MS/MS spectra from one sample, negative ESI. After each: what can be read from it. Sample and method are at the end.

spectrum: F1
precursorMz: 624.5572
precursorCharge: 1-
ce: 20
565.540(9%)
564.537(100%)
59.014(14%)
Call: Ion C38H74NO5-, likely [M+CH3COO]- of C36H71NO3; structure open. Class: Sphingolipids. Confidence 0.99. Observed at 678 s.
Assigned peaks: 59.014 C2H3O2-; 564.537 C36H70NO3-

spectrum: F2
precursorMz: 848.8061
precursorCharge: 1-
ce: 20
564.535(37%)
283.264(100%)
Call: Ion formula C54H106NO5-; adduct and structure open. Class: Fatty Acyls. Confidence 0.95. Observed at 679 s.
Assigned peaks: 283.264 C18H35O2-; 564.535 C36H70NO3-

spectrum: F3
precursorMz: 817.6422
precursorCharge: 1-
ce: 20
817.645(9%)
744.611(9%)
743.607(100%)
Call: [M+CH3COO]- of SM 38:1;O2, C43H87N2O6P. Confidence 0.98. Observed at 681 s.
Assigned peaks: 743.607 C42H84N2O6P-; 817.645 C45H90N2O8P- (precursor)

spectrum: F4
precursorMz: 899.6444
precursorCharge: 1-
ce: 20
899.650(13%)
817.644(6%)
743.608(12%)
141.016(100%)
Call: Not annotated. Observed at 682 s.

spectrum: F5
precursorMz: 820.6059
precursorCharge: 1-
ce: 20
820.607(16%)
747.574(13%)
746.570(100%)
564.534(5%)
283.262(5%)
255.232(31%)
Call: Level 3: PC 16:0_18:0 | C42H84NO8P | [M+CH3COO]-. Observed at 682 s.
Assigned peaks: 255.232 C16H31O2-; 564.534 C36H70NO3-; 746.570 C41H81NO8P-; 820.607 C44H87NO10P- (precursor)

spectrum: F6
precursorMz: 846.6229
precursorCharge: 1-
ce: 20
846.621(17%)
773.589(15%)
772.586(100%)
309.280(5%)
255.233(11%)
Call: [M+CH3COO]- of PC 36:1, C44H86NO8P. Confidence 1.00. Observed at 686 s.
Assigned peaks: 255.233 C16H31O2-; 309.280 C20H37O2-; 772.586 C43H83NO8P-; 846.621 C46H89NO10P- (precursor)

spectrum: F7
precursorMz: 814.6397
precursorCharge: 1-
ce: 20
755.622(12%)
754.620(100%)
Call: Ion C46H88NO10-, likely [M+CH3COO]- of C44H85NO8; structure open. Confidence 0.99. Observed at 688 s.
Assigned peaks: 754.620 C44H84NO8-

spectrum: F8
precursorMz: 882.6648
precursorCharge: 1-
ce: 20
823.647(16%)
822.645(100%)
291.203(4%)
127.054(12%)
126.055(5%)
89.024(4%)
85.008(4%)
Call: [M+CH3COO]- of HexCer 42:3;O3, C48H89NO9. Confidence 0.96. Observed at 689 s.
Assigned peaks: 89.024 C3H5O3-; 126.055 C6H8NO2-; 127.054 C10H7-; 822.645 C48H88NO9-

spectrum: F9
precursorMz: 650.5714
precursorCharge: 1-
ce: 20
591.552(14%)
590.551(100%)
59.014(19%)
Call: Ion C40H76NO5-, likely [M+CH3COO]- of C38H73NO3; structure open. Class: Sphingolipids. Confidence 0.93. Observed at 690 s.
Assigned peaks: 59.014 C2H3O2-; 590.551 C38H72NO3-

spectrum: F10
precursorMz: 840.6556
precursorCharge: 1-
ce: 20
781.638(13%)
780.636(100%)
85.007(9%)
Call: Ion formula C48H90NO10-; adduct and structure open. Class: Sphingolipids. Confidence 0.99. Observed at 691 s.
Assigned peaks: 780.636 C46H86NO8-

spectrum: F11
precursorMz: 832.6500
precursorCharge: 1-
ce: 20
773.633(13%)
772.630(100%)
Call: Ion C46H90NO11-, likely [M+CH3COO]- of C44H87NO9; structure open. Confidence 0.90. Observed at 695 s.
Assigned peaks: 772.630 C44H86NO9-

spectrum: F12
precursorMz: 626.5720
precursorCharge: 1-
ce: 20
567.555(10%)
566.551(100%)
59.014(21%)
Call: Ion formula C38H76NO5-; adduct and structure open. Class: Sphingolipids. Confidence 1.00. Observed at 697 s.
Assigned peaks: 59.014 C2H3O2-; 566.551 C36H72NO3-

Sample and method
Study organism: Mesocricetus auratus
Instrument: Agilent 6545 QTOF
Study design: Untargeted lipidomics of Syrian hamster brain across hibernation stages: torpor, arousal and euthermic control. The study uses iterative MS/MS to annotate brain lipids and re-identify a methylated lysophosphatidic acid that increases in torpor.
This injection: chromatography: Reversed phase; Agilent InfinityLab Poroshell 120 EC-C18 (100 x 3mm,2.7um); material: Brain
Dataset: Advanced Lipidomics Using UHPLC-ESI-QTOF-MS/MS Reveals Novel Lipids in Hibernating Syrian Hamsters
